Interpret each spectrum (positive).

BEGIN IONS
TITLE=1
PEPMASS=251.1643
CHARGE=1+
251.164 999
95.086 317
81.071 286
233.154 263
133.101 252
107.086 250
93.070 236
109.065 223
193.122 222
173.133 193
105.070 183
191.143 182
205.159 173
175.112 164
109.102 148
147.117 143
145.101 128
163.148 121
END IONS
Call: The ion is C15H23O3+. Estimated probability 1.00. Eluted at 154 s.
Annotated peaks: 251.164 = precursor; 233.154 = C15H21O2+ loss of H2O; 205.159 = C14H21O+ loss of CH2O2; 193.122 = C12H17O2+ loss of C3H6O; 191.143 = C13H19O+ loss of C2H4O2; 175.112 = C12H15O+ loss of C3H8O2; 173.133 = C13H17+ loss of C2H6O3; 163.148 = C12H19+ loss of C3H4O3; 147.117 = C11H15+ loss of C4H8O3; 145.101 = C11H13+ loss of C4H10O3; 133.101 = C10H13+ loss of C5H10O3; 109.102 = C8H13+ loss of C7H10O3; 109.065 = C7H9O+ loss of C8H14O2; 107.086 = C8H11+ loss of C7H12O3; 105.070 = C8H9+ loss of C7H14O3; 95.086 = C7H11+ loss of C8H12O3; 93.070 = C7H9+ loss of C8H14O3; 81.071 = C6H9+ loss of C9H14O3

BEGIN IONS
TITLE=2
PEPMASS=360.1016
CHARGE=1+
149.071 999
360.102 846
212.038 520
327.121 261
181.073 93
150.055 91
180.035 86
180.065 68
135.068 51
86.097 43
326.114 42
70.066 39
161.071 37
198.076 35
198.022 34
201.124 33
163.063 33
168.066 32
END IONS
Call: [M+H]+ of Omeprazole sulfide 5-carboxylic acid (C17H17N3O4S); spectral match. COc1ccc2[nH]c(SCc3ncc(C(=O)O)c(OC)c3C)nc2c1. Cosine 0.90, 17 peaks. Eluted at 155 s.
Annotated peaks: 360.102 = precursor; 327.121 = C17H17N3O4+•; 326.114 = C17H16N3O4+ loss of H2S; 212.038 = C9H10NO3S+ loss of C8H8N2O; 180.065 = C9H10NO3+ loss of C8H8N2OS; 161.071 = C9H9N2O+ loss of C8H9NO3S; 150.055 = C8H8NO2+; 149.071 = C8H9N2O+

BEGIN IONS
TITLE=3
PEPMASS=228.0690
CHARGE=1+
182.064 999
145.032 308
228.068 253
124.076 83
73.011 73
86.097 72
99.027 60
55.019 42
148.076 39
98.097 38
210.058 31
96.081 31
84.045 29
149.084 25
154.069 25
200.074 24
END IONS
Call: The ion is C10H14NO3S+. Likely class: Carboxylic acids and derivatives. Estimated probability 0.96. Eluted at 156 s.
Structure candidates for C10H13NO3S [M+H]+, most likely first: C=CCSCC(NC(=O)C#CC)C(=O)O (in silico) (0.13); not listed (0.87)
Annotated peaks: 228.068 = precursor; 182.064 = C9H12NOS+ loss of CH2O2; 145.032 = C6H9O2S+ loss of C4H5NO; 124.076 = C7H10NO+ loss of C3H4O2S; 99.027 = C5H7S+ loss of C5H7NO3; 73.011 = C3H5S+ loss of C7H9NO3; 55.019 = C3H3O+ loss of C7H11NO2S

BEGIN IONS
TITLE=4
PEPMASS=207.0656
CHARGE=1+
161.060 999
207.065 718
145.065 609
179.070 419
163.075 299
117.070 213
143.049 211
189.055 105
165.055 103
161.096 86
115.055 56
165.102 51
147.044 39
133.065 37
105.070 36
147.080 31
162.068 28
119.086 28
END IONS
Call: The ion is C11H11O4+. Estimated probability 0.98. Eluted at 158 s.
Annotated peaks: 207.065 = precursor; 189.055 = C11H9O3+ loss of H2O; 179.070 = C10H11O3+ loss of CO; 165.055 = C9H9O3+ loss of C2H2O; 163.075 = C10H11O2+ loss of CO2; 161.060 = C10H9O2+ loss of CH2O2; 145.065 = C10H9O+ loss of CH2O3; 143.049 = C10H7O+ loss of CH2O2 + H2O; 117.070 = C9H9+ loss of C2H2O4; 115.055 = C9H7+ loss of C2H4O4

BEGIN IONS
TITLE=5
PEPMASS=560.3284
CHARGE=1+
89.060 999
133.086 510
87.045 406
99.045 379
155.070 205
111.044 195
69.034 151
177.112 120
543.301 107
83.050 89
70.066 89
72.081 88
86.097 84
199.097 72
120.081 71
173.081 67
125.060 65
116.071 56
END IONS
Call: Likely formula C24H46O13 ([M+NH4]+, ion C24H50NO13+). Estimated probability 0.97. Eluted at 158 s.
Annotated peaks: 543.301 = C24H47O13+ loss of NH3; 199.097 = C10H15O4+; 177.112 = C8H17O4+; 173.081 = C8H13O4+; 155.070 = C8H11O3+; 133.086 = C6H13O3+; 125.060 = C7H9O2+; 111.044 = C6H7O2+; 99.045 = C5H7O2+; 89.060 = C4H9O2+; 87.045 = C4H7O2+; 83.050 = C5H7O+; 69.034 = C4H5O+

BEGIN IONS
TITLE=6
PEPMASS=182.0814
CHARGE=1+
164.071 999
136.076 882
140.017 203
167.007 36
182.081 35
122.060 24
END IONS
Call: The ion is C9H12NO3+. Estimated probability 1.00. Eluted at 159 s.
Annotated peaks: 182.081 = precursor; 164.071 = C9H10NO2+ loss of H2O; 136.076 = C8H10NO+ loss of CH2O2

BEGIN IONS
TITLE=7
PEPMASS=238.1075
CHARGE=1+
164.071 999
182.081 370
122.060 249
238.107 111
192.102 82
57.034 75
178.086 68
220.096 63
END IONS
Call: Likely formula C12H15NO4 ([M+H]+, ion C12H16NO4+). Estimated probability 0.94. Eluted at 160 s.
Structure candidates for C12H15NO4 [M+H]+, most likely first: CCC(=O)Nc1cc(CCC(=O)O)ccc1O (in silico) (0.11); not listed (0.89)
Annotated peaks: 238.107 = precursor; 220.096 = C12H14NO3+ loss of H2O; 192.102 = C11H14NO2+ loss of CH2O2; 182.081 = C9H12NO3+ loss of C3H4O; 178.086 = C10H12NO2+ loss of C2H4O2; 164.071 = C9H10NO2+ loss of C3H6O2; 122.060 = C7H8NO+ loss of C5H8O3; 57.034 = C3H5O+ loss of C9H11NO3

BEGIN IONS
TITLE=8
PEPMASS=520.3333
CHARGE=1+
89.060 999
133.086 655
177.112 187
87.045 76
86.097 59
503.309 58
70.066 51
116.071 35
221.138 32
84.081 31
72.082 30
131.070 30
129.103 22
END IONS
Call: The ion is C22H50NO12+. Likely class: Organooxygen compounds. Estimated probability 0.98. Eluted at 160 s.
Annotated peaks: 503.309 = C22H47O12+ loss of NH3; 177.112 = C8H17O4+; 133.086 = C6H13O3+; 89.060 = C4H9O2+; 87.045 = C4H7O2+

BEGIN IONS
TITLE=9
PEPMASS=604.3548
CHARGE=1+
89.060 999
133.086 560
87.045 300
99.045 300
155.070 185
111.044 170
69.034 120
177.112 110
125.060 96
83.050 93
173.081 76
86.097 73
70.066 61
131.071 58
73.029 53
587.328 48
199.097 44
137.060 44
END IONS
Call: Likely formula C26H50O14 ([M+NH4]+, ion C26H54NO14+). Estimated probability 0.95. Eluted at 163 s.
Annotated peaks: 587.328 = C26H51O14+ loss of NH3; 199.097 = C10H15O4+; 177.112 = C8H17O4+; 173.081 = C8H13O4+; 155.070 = C8H11O3+; 137.060 = C8H9O2+; 133.086 = C6H13O3+; 131.071 = C6H11O3+; 125.060 = C7H9O2+; 111.044 = C6H7O2+; 99.045 = C5H7O2+; 89.060 = C4H9O2+; 87.045 = C4H7O2+; 83.050 = C5H7O+; 73.029 = C3H5O2+; 69.034 = C4H5O+

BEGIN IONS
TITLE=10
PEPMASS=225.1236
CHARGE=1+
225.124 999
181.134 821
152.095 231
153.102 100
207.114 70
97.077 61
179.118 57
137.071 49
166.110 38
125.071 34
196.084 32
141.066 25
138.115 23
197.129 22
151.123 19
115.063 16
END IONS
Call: The ion is C11H17N2O3+. Estimated probability 0.99. Eluted at 165 s.
Annotated peaks: 225.124 = precursor; 207.114 = C11H15N2O2+ loss of H2O; 181.134 = C10H17N2O+ loss of CO2; 179.118 = C10H15N2O+ loss of CH2O2; 153.102 = C8H13N2O+ loss of C3H4O2; 152.095 = C8H12N2O+•; 137.071 = C7H9N2O+ loss of C4H8O2; 125.071 = C6H9N2O+ loss of C5H8O2; 97.077 = C5H9N2+ loss of C6H8O3

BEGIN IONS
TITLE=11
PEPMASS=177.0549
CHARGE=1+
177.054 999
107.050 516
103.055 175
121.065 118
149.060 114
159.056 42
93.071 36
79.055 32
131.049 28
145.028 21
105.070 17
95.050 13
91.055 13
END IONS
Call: The ion is C10H9O3+. May be an in-source fragment. Estimated probability 1.00. Eluted at 166 s.
Annotated peaks: 177.054 = precursor; 149.060 = C9H9O2+ loss of CO; 145.028 = C9H5O2+ loss of CH4O; 131.049 = C9H7O+ loss of CH2O2; 121.065 = C8H9O+ loss of C2O2; 107.050 = C7H7O+ loss of C3H2O2; 103.055 = C8H7+ loss of C2H2O3; 93.071 = C7H9+ loss of C3O3; 79.055 = C6H7+ loss of C4H2O3

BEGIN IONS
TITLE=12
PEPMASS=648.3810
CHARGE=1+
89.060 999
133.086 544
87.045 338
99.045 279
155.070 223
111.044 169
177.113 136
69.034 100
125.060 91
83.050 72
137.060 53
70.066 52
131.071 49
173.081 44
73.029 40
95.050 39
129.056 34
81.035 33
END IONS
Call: Likely formula C28H54O15 ([M+NH4]+, ion C28H58NO15+). Estimated probability 0.96. Eluted at 167 s.
Structure candidates for C28H54O15 [M+NH4]+, most likely first: OCCOCCOCCOCCOCCOCCOC1COC2C(OCCOCCOCCOCCOCCO)COC12 (in silico) (0.14); not listed (0.86)
Annotated peaks: 177.113 = C8H17O4+; 173.081 = C8H13O4+; 155.070 = C8H11O3+; 137.060 = C8H9O2+; 133.086 = C6H13O3+; 131.071 = C6H11O3+; 125.060 = C7H9O2+; 111.044 = C6H7O2+; 99.045 = C5H7O2+; 89.060 = C4H9O2+; 87.045 = C4H7O2+; 83.050 = C5H7O+; 73.029 = C3H5O2+; 69.034 = C4H5O+

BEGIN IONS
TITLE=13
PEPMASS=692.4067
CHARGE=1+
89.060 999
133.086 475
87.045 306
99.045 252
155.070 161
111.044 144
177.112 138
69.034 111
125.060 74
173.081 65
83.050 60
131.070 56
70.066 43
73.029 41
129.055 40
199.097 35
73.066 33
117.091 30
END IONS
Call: Likely formula C30H58O16 ([M+NH4]+, ion C30H62NO16+). Estimated probability 0.97. Eluted at 170 s.
Annotated peaks: 177.112 = C8H17O4+; 173.081 = C8H13O4+; 155.070 = C8H11O3+; 133.086 = C6H13O3+; 131.070 = C6H11O3+; 125.060 = C7H9O2+; 111.044 = C6H7O2+; 99.045 = C5H7O2+; 89.060 = C4H9O2+; 87.045 = C4H7O2+; 83.050 = C5H7O+; 73.029 = C3H5O2+; 69.034 = C4H5O+

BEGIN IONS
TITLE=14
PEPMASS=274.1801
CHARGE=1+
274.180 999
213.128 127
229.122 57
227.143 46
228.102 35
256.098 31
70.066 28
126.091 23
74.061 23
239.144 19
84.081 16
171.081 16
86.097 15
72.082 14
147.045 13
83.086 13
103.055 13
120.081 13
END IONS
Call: The ion is C17H24NO2+. Estimated probability 0.92. Eluted at 171 s.
Structure candidates for C17H23NO2 [M+H]+, most likely first: Cc1cc(O)cc2c1CC1NCCC23CC(O)CCC13 (0.08); CC1CC2C3Cc4ccc(O)cc4C2(CCN3)CC1O (0.05); COc1ccc2c(c1)C13CCCCC1C(C2)N(O)CC3 (in silico) (0.04); not listed (0.83)
Annotated peaks: 274.180 = precursor; 239.144 = C17H19O+ loss of H2O + NH3; 229.122 = C15H17O2+ loss of C2H7N; 227.143 = C16H19O+ loss of CH5NO; 213.128 = C15H17O+ loss of C2H7NO; 171.081 = C12H11O+ loss of C5H13NO; 147.045 = C9H7O2+ loss of C8H17N; 126.091 = C7H12NO+ loss of C10H12O; 120.081 = C8H10N+ loss of C9H14O2; 103.055 = C8H7+ loss of C9H17NO2; 86.097 = C5H12N+ loss of C12H12O2; 84.081 = C5H10N+ loss of C12H14O2; 83.086 = C6H11+ loss of C11H13NO2; 74.061 = C3H8NO+; 72.082 = C4H10N+; 70.066 = C4H8N+

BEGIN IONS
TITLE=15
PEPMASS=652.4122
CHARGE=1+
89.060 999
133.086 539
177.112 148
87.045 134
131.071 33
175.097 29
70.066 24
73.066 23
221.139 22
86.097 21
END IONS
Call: Tentative: HO-PEG14-OH (C28H58O15, [M+NH4]+), OCCOCCOCCOCCOCCOCCOCCOCCOCCOCCOCCOCCOCCOCCO, or a close isomer. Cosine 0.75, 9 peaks. Eluted at 171 s.
Annotated peaks: 221.139 = C10H21O5+; 177.112 = C8H17O4+; 175.097 = C8H15O4+; 133.086 = C6H13O3+; 131.071 = C6H11O3+; 89.060 = C4H9O2+; 87.045 = C4H7O2+; 73.066 = C4H9O+

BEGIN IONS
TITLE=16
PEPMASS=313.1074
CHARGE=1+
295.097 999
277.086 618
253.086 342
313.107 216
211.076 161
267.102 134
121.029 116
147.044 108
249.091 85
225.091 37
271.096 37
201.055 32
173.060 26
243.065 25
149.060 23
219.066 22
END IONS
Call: Likely formula C18H16O5 ([M+H]+, ion C18H17O5+). Estimated probability 0.86. Eluted at 174 s.
Annotated peaks: 313.107 = precursor; 295.097 = C18H15O4+ loss of H2O; 277.086 = C18H13O3+ loss of 2 H2O; 267.102 = C17H15O3+ loss of CH2O2; 253.086 = C16H13O3+ loss of C2H4O2; 249.091 = C17H13O2+ loss of CH2O2 + H2O; 211.076 = C14H11O2+ loss of C4H6O3; 147.044 = C9H7O2+ loss of C9H10O3; 121.029 = C7H5O2+ loss of C11H12O3

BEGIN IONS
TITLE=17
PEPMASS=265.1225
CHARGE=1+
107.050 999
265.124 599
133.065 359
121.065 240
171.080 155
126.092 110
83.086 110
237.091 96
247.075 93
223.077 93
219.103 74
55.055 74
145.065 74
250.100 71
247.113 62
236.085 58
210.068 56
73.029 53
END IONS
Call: The ion is C18H17O2+. Estimated probability 1.00. Eluted at 174 s.
Annotated peaks: 265.124 = precursor; 247.113 = C18H15O+ loss of H2O; 237.091 = C16H13O2+ loss of C2H4; 171.080 = C12H11O+ loss of C6H6O; 145.065 = C10H9O+ loss of C8H8O; 133.065 = C9H9O+ loss of C9H8O; 121.065 = C8H9O+ loss of C10H8O; 107.050 = C7H7O+ loss of C11H10O; 83.086 = C6H11+ loss of C12H6O2; 73.029 = C3H5O2+ loss of C15H12; 55.055 = C4H7+

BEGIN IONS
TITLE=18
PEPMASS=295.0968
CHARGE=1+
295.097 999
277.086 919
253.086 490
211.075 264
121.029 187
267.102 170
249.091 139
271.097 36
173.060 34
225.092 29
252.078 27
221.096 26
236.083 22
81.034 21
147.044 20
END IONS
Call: The ion is C18H15O4+. Estimated probability 1.00. Eluted at 175 s.
Annotated peaks: 295.097 = precursor; 277.086 = C18H13O3+ loss of H2O; 267.102 = C17H15O3+ loss of CO; 253.086 = C16H13O3+ loss of C2H2O; 249.091 = C17H13O2+ loss of CH2O2; 211.075 = C14H11O2+ loss of C4H4O2; 121.029 = C7H5O2+ loss of C11H10O2

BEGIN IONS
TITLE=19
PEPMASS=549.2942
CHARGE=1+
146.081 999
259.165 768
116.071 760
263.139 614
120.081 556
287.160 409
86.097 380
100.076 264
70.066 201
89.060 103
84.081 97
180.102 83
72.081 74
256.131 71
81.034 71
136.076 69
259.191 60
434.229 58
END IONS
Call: Likely formula C27H40N4O8 ([M+H]+, ion C27H41N4O8+). Likely class: Carboxylic acids and derivatives. Estimated probability 0.95. Eluted at 176 s.
Annotated peaks: 434.229 = C22H32N3O6+ loss of C5H9NO2; 287.160 = C13H23N2O5+; 263.139 = C14H19N2O3+; 259.191 = C14H27O4+; 259.165 = C12H23N2O4+; 180.102 = C10H14NO2+; 146.081 = C6H12NO3+; 136.076 = C8H10NO+; 120.081 = C8H10N+; 116.071 = C5H10NO2+; 100.076 = C5H10NO+; 86.097 = C5H12N+; 84.081 = C5H10N+; 81.034 = C5H5O+; 72.081 = C4H10N+; 70.066 = C4H8N+

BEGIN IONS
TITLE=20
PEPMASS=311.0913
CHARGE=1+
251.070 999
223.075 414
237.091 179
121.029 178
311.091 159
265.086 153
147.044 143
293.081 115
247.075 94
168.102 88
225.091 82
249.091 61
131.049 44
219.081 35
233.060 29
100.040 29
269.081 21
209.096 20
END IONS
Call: The ion is C18H15O5+. Estimated probability 1.00. Eluted at 180 s.
Annotated peaks: 311.091 = precursor; 293.081 = C18H13O4+ loss of H2O; 265.086 = C17H13O3+ loss of CH2O2; 251.070 = C16H11O3+ loss of C2H4O2; 249.091 = C17H13O2+ loss of CH2O3; 247.075 = C17H11O2+ loss of CH2O2 + H2O; 237.091 = C16H13O2+ loss of C2H2O3; 225.091 = C15H13O2+ loss of C3H2O3; 223.075 = C15H11O2+ loss of C3H4O3; 147.044 = C9H7O2+ loss of C9H8O3; 131.049 = C9H7O+ loss of C9H8O4; 121.029 = C7H5O2+ loss of C11H10O3

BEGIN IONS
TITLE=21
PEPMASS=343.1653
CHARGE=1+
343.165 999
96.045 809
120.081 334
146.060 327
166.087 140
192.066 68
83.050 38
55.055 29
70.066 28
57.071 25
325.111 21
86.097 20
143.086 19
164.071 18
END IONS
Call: The ion is C19H23N2O4+. Estimated probability 0.99. Eluted at 180 s.
Annotated peaks: 343.165 = precursor; 192.066 = C10H10NO3+ loss of C9H13NO; 166.087 = C9H12NO2+ loss of C10H11NO2; 146.060 = C9H8NO+ loss of C10H15NO3; 120.081 = C8H10N+; 96.045 = C5H6NO+; 83.050 = C5H7O+

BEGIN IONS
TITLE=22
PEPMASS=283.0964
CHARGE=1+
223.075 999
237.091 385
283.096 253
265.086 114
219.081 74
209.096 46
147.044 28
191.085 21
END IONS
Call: The ion is C17H15O4+. Estimated probability 1.00. Eluted at 180 s.
Annotated peaks: 283.096 = precursor; 265.086 = C17H13O3+ loss of H2O; 237.091 = C16H13O2+ loss of CH2O2; 223.075 = C15H11O2+ loss of C2H4O2; 219.081 = C16H11O+ loss of CH2O2 + H2O; 209.096 = C15H13O+ loss of C2H2O3

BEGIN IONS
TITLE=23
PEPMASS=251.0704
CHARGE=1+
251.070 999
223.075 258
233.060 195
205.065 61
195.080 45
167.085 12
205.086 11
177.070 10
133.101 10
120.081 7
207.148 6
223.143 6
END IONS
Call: The ion is C16H11O3+. Estimated probability 1.00. Eluted at 181 s.
Annotated peaks: 251.070 = precursor; 233.060 = C16H9O2+ loss of H2O; 223.075 = C15H11O2+ loss of CO; 205.065 = C15H9O+ loss of CH2O2; 195.080 = C14H11O+ loss of C2O2; 177.070 = C14H9+ loss of C2H2O3; 167.085 = C13H11+ loss of C3O3

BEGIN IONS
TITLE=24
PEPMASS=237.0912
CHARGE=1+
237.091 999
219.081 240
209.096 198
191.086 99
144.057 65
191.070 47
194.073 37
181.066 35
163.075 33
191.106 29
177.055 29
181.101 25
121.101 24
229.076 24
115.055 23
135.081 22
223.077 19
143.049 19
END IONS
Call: The ion is C16H13O2+. Likely class: Naphthalenes. Estimated probability 1.00. Eluted at 181 s.
Annotated peaks: 237.091 = precursor; 219.081 = C16H11O+ loss of H2O; 209.096 = C15H13O+ loss of CO; 194.073 = C14H10O+•; 191.086 = C15H11+ loss of CH2O2; 181.101 = C14H13+ loss of C2O2; 181.066 = C13H9O+ loss of C3H4O; 144.057 = C10H8O+•; 143.049 = C10H7O+ loss of C6H6O; 115.055 = C9H7+ loss of C7H6O2

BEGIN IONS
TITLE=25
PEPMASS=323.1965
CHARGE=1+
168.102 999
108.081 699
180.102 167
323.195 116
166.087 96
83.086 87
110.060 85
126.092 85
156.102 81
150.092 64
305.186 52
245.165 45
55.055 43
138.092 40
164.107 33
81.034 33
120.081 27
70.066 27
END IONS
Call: Tentative composition C17H27N2O4+. Estimated probability 0.64. Eluted at 183 s.
Annotated peaks: 323.195 = precursor; 305.186 = C17H25N2O3+ loss of H2O; 245.165 = C15H21N2O+ loss of C2H6O3; 180.102 = C10H14NO2+ loss of C7H13NO2; 168.102 = C9H14NO2+ loss of C8H13NO2; 166.087 = C9H12NO2+ loss of C8H15NO2; 156.102 = C8H14NO2+ loss of C9H13NO2; 150.092 = C9H12NO+ loss of C8H15NO3; 138.092 = C8H12NO+ loss of C9H15NO3; 126.092 = C7H12NO+ loss of C10H15NO3; 110.060 = C6H8NO+; 108.081 = C7H10N+; 83.086 = C6H11+; 55.055 = C4H7+

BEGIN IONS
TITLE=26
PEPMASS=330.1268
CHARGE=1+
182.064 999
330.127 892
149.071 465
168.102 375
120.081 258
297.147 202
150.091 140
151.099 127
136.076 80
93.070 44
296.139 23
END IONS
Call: Ufiprazole, C17H19N3O2S, [M+H]+, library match (level 2). SMILES COc1ccc2nc(SCc3ncc(C)c(OC)c3C)[nH]c2c1. (Organoheterocyclic compounds / Benzimidazoles). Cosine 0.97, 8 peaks. Eluted at 185 s.
Annotated peaks: 330.127 = precursor; 297.147 = C17H19N3O2+•; 182.064 = C9H12NOS+ loss of C8H8N2O; 168.102 = C9H14NO2+ loss of C8H6N2S; 151.099 = C9H13NO+•; 150.091 = C9H12NO+ loss of C8H8N2OS; 149.071 = C8H9N2O+ loss of C9H11NOS; 136.076 = C8H10NO+ loss of C9H10N2OS; 120.081 = C8H10N+

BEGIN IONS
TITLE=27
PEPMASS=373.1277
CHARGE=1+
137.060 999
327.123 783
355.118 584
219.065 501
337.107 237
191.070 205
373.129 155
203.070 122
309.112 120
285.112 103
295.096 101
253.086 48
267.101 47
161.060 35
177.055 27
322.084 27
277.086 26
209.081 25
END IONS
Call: The ion is C20H21O7+. Estimated probability 1.00. Eluted at 188 s.
Annotated peaks: 373.129 = precursor; 355.118 = C20H19O6+ loss of H2O; 337.107 = C20H17O5+ loss of 2 H2O; 327.123 = C19H19O5+ loss of CH2O2; 309.112 = C19H17O4+ loss of CH2O2 + H2O; 295.096 = C18H15O4+ loss of C2H6O3; 285.112 = C17H17O4+ loss of C3H4O3; 253.086 = C16H13O3+ loss of C4H8O4; 219.065 = C12H11O4+ loss of C8H10O3; 203.070 = C12H11O3+ loss of C8H10O4; 191.070 = C11H11O3+ loss of C9H10O4; 137.060 = C8H9O2+

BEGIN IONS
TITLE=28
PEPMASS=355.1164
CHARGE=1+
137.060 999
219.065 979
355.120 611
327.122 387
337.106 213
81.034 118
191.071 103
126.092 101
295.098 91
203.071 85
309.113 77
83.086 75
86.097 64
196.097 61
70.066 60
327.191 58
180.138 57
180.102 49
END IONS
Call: The ion is C20H19O6+. Estimated probability 0.99. Eluted at 190 s.
Annotated peaks: 355.120 = precursor; 337.106 = C20H17O5+ loss of H2O; 327.122 = C19H19O5+ loss of CO; 309.113 = C19H17O4+ loss of CH2O2; 295.098 = C18H15O4+ loss of C2H4O2; 219.065 = C12H11O4+ loss of C8H8O2; 203.071 = C12H11O3+ loss of C8H8O3; 191.071 = C11H11O3+ loss of C9H8O3; 137.060 = C8H9O2+; 83.086 = C6H11+; 81.034 = C5H5O+

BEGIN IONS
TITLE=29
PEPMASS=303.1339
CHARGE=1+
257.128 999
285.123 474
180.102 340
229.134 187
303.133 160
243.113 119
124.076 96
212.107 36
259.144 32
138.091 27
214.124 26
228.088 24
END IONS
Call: Likely formula C16H18N2O4 ([M+H]+, ion C16H19N2O4+). Estimated probability 0.93. Eluted at 193 s.
Structure candidates for C16H18N2O4 [M+H]+, most likely first: C=CC1=C(C)C(=CC2=C(C)C(CCC(=O)O)C(=O)N2)NC1=O (0.17); not listed (0.83)
Annotated peaks: 303.133 = precursor; 285.123 = C16H17N2O3+ loss of H2O; 257.128 = C15H17N2O2+ loss of CH2O2; 243.113 = C14H15N2O2+ loss of C2H4O2; 229.134 = C14H17N2O+ loss of C2H2O3; 180.102 = C10H14NO2+ loss of C6H5NO2; 124.076 = C7H10NO+ loss of C9H9NO3

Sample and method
Organism or sample type: Homo sapiens
Mass spectrometer: Q Exactive
Study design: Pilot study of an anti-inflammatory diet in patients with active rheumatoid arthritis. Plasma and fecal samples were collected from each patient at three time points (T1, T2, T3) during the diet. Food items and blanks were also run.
Run details: extract: methanol-water (1:1); method: C18 reverse phase, ESI positive, Q Exactive; treatment: anti-inflammatory diet; time: visit T1; clinical group: rheumatoid arthritis; material: feces
Project: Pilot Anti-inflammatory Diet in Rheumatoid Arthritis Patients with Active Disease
